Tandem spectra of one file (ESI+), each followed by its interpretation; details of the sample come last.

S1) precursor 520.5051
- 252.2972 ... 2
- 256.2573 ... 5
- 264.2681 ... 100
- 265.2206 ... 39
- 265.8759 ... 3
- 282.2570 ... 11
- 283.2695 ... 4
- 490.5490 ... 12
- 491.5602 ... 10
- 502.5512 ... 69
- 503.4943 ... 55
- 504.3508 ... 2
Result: Head-group and chain ions give ceramide: Cer 18:1;O2/16:0, C34H67NO3, [M+H-H2O]+. Observed at 53.1 min.
Peak assignments: 264.2681: C18H34N+

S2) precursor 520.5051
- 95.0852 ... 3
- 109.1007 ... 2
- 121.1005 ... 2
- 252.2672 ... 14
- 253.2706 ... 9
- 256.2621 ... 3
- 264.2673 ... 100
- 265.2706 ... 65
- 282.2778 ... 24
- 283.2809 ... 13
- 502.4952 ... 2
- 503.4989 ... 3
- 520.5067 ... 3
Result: Head-group and chain ions give ceramide: Cer 18:1;O2/16:0, C34H67NO3, [M+H-H2O]+. Observed at 53.0 min.
Peak assignments: 252.2672: C17H34N+ | 264.2673: C18H34N+ | 282.2778: C18H36NO+ | 520.5067: C34H66NO2+ precursor

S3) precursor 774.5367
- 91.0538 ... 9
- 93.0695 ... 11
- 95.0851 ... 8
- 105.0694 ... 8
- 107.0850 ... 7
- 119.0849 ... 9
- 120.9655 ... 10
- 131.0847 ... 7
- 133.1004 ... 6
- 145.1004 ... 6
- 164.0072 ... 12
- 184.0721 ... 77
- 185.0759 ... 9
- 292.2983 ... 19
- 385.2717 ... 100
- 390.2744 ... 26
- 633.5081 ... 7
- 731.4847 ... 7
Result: Ion formula C45H77NO7P+; adduct and structure open. Likely class: Glycerophospholipids. Observed at 53.0 min.
Peak assignments: 91.0538: C7H7+ | 93.0695: C7H9+ | 95.0851: C7H11+ | 105.0694: C8H9+ | 107.0850: C8H11+ | 119.0849: C9H11+ | 131.0847: C10H11+ | 133.1004: C10H13+ | 145.1004: C11H13+ | 184.0721: C5H15NO4P+ | 292.2983: C20H38N+ | 385.2717: C25H37O3+ | 390.2744: C20H41NO4P+

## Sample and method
Sample origin: Mus musculus
Mass spectrometer: LTQ Orbitrap Velos
Preparation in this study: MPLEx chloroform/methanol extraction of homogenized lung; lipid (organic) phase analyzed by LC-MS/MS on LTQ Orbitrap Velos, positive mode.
Material: lung
Treatment: mock infection (PBS)
Time: 2 days
Method: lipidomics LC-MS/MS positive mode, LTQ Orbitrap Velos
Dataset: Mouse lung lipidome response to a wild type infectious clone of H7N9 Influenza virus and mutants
